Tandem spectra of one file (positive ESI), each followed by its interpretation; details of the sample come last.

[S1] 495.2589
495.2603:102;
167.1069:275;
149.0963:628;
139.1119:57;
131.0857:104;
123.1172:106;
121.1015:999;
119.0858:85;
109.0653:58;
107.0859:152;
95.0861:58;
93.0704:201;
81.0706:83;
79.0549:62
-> Composition C26H39O9+; not identified further. tR 286 s.
Peak formulas, by exact mass: m/z 495.2603 precursor; m/z 139.1119 C9H15O+; m/z 131.0857 C10H11+; m/z 123.1172 C9H15+; m/z 119.0858 C9H11+; m/z 109.0653 C7H9O+; m/z 107.0859 C8H11+; m/z 95.0861 C7H11+; m/z 93.0704 C7H9+; m/z 81.0706 C6H9+; m/z 79.0549 C6H7+

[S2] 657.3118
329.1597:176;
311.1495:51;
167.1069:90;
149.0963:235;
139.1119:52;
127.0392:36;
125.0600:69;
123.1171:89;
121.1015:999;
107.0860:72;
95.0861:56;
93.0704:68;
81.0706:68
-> Composition C32H49O14+; not identified further. tR 288 s.
Peak formulas, by exact mass: m/z 329.1597 C16H25O7+; m/z 311.1495 C16H23O6+; m/z 139.1119 C9H15O+; m/z 125.0600 C7H9O2+; m/z 123.1171 C9H15+; m/z 107.0860 C8H11+; m/z 95.0861 C7H11+; m/z 93.0704 C7H9+; m/z 81.0706 C6H9+

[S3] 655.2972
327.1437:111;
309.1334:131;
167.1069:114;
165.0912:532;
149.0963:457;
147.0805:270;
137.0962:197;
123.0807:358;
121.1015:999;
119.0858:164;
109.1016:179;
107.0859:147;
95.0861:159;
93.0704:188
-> Composition C32H47O14+; not identified further. tR 291 s.
Peak formulas, by exact mass: m/z 327.1437 C16H23O7+; m/z 309.1334 C16H21O6+; m/z 137.0962 C9H13O+; m/z 123.0807 C8H11O+; m/z 119.0858 C9H11+; m/z 109.1016 C8H13+; m/z 107.0859 C8H11+; m/z 95.0861 C7H11+; m/z 93.0704 C7H9+

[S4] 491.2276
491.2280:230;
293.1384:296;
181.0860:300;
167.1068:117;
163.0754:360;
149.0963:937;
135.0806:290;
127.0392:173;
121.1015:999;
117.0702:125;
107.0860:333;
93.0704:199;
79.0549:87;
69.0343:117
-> Composition C26H35O9+; not identified further. tR 287 s.
Peak formulas, by exact mass: m/z 491.2280 precursor; m/z 293.1384 C16H21O5+ (C10H14O4 lost); m/z 181.0860 C10H13O3+; m/z 127.0392 C6H7O3+; m/z 117.0702 C9H9+; m/z 107.0860 C8H11+; m/z 93.0704 C7H9+; m/z 79.0549 C6H7+; m/z 69.0343 C4H5O+

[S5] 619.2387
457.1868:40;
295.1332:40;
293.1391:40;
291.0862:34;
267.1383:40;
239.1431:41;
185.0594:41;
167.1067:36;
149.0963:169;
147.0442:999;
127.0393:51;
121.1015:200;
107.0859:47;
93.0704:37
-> Composition C31H39O13+; not identified further. tR 294 s.
Peak formulas, by exact mass: m/z 293.1391 C16H21O5+; m/z 239.1431 C17H19O+; m/z 185.0594 C12H9O2+; m/z 147.0442 C9H7O2+; m/z 127.0393 C6H7O3+; m/z 107.0859 C8H11+

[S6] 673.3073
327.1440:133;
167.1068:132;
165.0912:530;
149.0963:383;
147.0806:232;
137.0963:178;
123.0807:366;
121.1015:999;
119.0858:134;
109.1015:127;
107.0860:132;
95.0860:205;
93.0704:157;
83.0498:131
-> Composition C32H49O15+; not identified further. tR 291 s.
Peak formulas, by exact mass: m/z 327.1440 C16H23O7+; m/z 137.0963 C9H13O+; m/z 123.0807 C8H11O+; m/z 119.0858 C9H11+; m/z 109.1015 C8H13+; m/z 107.0860 C8H11+; m/z 95.0860 C7H11+; m/z 93.0704 C7H9+; m/z 83.0498 C5H7O+

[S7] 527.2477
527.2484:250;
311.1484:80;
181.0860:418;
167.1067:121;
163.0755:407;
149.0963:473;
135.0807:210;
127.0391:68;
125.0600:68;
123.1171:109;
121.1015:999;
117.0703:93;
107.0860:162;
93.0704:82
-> Likely formula C26H38O11 ([M+H]+, ion C26H39O11+). Class: Prenol lipids. tR 289 s.
Peak formulas, by exact mass: m/z 527.2484 precursor; m/z 311.1484 C16H23O6+; m/z 181.0860 C10H13O3+; m/z 127.0391 C6H7O3+; m/z 125.0600 C7H9O2+; m/z 123.1171 C9H15+; m/z 117.0703 C9H9+; m/z 107.0860 C8H11+; m/z 93.0704 C7H9+

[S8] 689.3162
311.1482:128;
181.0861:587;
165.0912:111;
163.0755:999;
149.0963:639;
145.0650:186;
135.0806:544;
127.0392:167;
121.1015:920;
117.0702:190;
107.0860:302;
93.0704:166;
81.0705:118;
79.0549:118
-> Composition C36H49O13+; not identified further. tR 286 s.
Peak formulas, by exact mass: m/z 311.1482 C16H23O6+; m/z 181.0861 C10H13O3+; m/z 145.0650 C10H9O+; m/z 127.0392 C6H7O3+; m/z 117.0702 C9H9+; m/z 107.0860 C8H11+; m/z 93.0704 C7H9+; m/z 81.0705 C6H9+; m/z 79.0549 C6H7+

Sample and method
Species: Penstemon hirsutus
Acquired on: Orbitrap Fusion
Study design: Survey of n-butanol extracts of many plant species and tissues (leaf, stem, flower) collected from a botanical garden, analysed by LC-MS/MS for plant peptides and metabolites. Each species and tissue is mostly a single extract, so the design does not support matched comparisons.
Setting: botanical garden, adult live plants
Material: leaf
Dataset: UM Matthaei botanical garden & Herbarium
Tags: Plant peptides
